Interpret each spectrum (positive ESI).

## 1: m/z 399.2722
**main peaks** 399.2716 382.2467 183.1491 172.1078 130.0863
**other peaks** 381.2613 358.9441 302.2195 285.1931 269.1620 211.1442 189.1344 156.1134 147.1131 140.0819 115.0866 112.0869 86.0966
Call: Likely formula C18H34N6O4 ([M+H]+, ion C18H35N6O4+). (p = 0.99). RT = 0.9 min.
Assigned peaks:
  86.0966: C5H12N+
  112.0869: C5H10N3+
  130.0863: C6H12NO2+
  147.1131: C6H15N2O2+
  156.1134: C7H14N3O+
  172.1078: C7H14N3O2+
  183.1491: C10H19N2O+
  189.1344: C7H17N4O2+
  211.1442: C11H19N2O2+
  285.1931: C13H25N4O3+
  302.2195: C13H28N5O3+
  381.2613: C18H33N6O3+
  399.2716: C18H35N6O4+ precursor

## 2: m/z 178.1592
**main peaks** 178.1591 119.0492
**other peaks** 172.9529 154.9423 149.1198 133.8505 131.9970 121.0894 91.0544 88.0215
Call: No confident match or formula. RT = 1.3 min

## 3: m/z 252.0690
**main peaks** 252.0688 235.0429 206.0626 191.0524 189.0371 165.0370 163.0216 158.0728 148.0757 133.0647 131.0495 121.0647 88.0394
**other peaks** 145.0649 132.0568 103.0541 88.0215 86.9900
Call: Likely formula C12H13NO3S ([M+H]+, ion C12H14NO3S+). (p = 0.96). RT = 1.4 min.
Assigned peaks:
  86.9900: C3H3OS+
  88.0215: C3H6NS+
  88.0394: C3H6NO2+
  103.0541: C8H7+
  121.0647: C8H9O+
  131.0495: C9H7O+
  133.0647: C9H9O+
  145.0649: C10H9O+
  148.0757: C9H10NO+
  158.0728: C11H10O+•
  163.0216: C9H7OS+
  165.0370: C9H9OS+
  189.0371: C11H9OS+
  191.0524: C11H11OS+
  206.0626: C11H12NOS+
  235.0429: C12H11O3S+
  252.0688: C12H14NO3S+ precursor
Ranked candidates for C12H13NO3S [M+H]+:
  0.41 O=C(O)C1CSC2(CCOc3ccccc32)N1
  0.05 O=C(O)C1CSC2(COCc3ccccc32)N1
  0.03 O=C(O)C1CSC2(CCc3cc(O)ccc32)N1 (in silico)
  0.51 not listed

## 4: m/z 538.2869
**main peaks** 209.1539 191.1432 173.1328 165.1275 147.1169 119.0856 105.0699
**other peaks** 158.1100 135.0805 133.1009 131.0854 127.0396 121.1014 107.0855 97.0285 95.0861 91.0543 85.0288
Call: Likely formula C24H40O12 ([M+NH4]+, ion C24H44NO12+). (p = 0.99). RT = 1.8 min.
Assigned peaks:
  85.0288: C4H5O2+
  95.0861: C7H11+
  97.0285: C5H5O2+
  105.0699: C8H9+
  119.0856: C9H11+
  131.0854: C10H11+
  135.0805: C9H11O+
  147.1169: C11H15+
  165.1275: C11H17O+
  173.1328: C13H17+
  191.1432: C13H19O+
  209.1539: C13H21O2+

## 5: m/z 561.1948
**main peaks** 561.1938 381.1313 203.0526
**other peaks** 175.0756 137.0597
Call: Putatively Tanegoside (Not validated) (C26H34O12, [M+Na]+): C1(O)C(CO)OC(OC(c2ccc(O)c(OC)c2)C2COC(c3ccc(O)c(OC)c3)C2CO)C(O)C1O Stereochemistry is not determined. RT = 1.9 min.
Assigned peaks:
  137.0597: C8H9O2+
  175.0756: C11H11O2+
  203.0526: C6H12NaO6+
  381.1313: C20H22NaO6+
  561.1938: C26H34NaO12+ precursor

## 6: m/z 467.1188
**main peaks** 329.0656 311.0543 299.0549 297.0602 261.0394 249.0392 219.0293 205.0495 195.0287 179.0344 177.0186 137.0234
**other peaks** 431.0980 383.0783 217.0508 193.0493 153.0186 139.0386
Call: Likely formula C21H22O12 ([M+H]+, ion C21H23O12+). (p = 0.99). RT = 1.9 min.
Assigned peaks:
  137.0234: C7H5O3+
  139.0386: C7H7O3+
  153.0186: C7H5O4+
  177.0186: C9H5O4+
  179.0344: C9H7O4+
  193.0493: C10H9O4+
  195.0287: C9H7O5+
  205.0495: C11H9O4+
  219.0293: C11H7O5+
  249.0392: C12H9O6+
  261.0394: C13H9O6+
  297.0602: C13H13O8+
  299.0549: C16H11O6+
  329.0656: C17H13O7+
  431.0980: C21H19O10+

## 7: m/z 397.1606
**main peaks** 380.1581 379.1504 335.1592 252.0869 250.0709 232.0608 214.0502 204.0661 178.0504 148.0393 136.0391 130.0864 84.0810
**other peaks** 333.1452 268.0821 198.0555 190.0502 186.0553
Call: Best formula C18H24N2O8 as [M+H]+; not identified further. RT = 1.9 min.
Assigned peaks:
  84.0810: C5H10N+
  130.0864: C6H12NO2+
  136.0391: C7H6NO2+
  148.0393: C8H6NO2+
  178.0504: C9H8NO3+
  186.0553: C11H8NO2+
  190.0502: C10H8NO3+
  198.0555: C12H8NO2+
  204.0661: C11H10NO3+
  214.0502: C12H8NO3+
  232.0608: C12H10NO4+
  250.0709: C12H12NO5+
  252.0869: C12H14NO5+
  268.0821: C12H14NO6+
  333.1452: C17H21N2O5+
  335.1592: C17H23N2O5+
  379.1504: C18H23N2O7+
  380.1581: C18H24N2O7+•

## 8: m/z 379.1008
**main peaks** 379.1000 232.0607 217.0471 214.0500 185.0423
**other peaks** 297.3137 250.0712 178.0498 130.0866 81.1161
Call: Likely formula C16H20O9 ([M+Na]+, ion C16H20NaO9+). (p = 0.97). RT = 1.9 min.
Assigned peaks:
  185.0423: C6H10NaO5+
  217.0471: C10H10NaO4+
  379.1000: C16H20NaO9+ precursor
Ranked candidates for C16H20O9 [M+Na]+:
  0.12 Feruloyl Hexoside, COc1cc(C=CC(=O)OC2OC(CO)C(O)C(O)C2O)ccc1O
  0.10 COc1cc(C=CC(=O)O)ccc1OC1OC(CO)C(O)C(O)C1O
  0.04 COc1ccc(C=CC(=O)O)cc1OC1OC(CO)C(O)C(O)C1O
  0.03 COc1ccc(C=CC(=O)OC2OC(CO)C(O)C(O)C2O)cc1O
  0.71 not listed

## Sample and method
Source: Cucumis melo
Mass spectrometer: q-exactive
Material: stem
Treatment: untreated seeds (control)
Time: 45 days plant
Study: Bacterized plants 2 - control and 3610
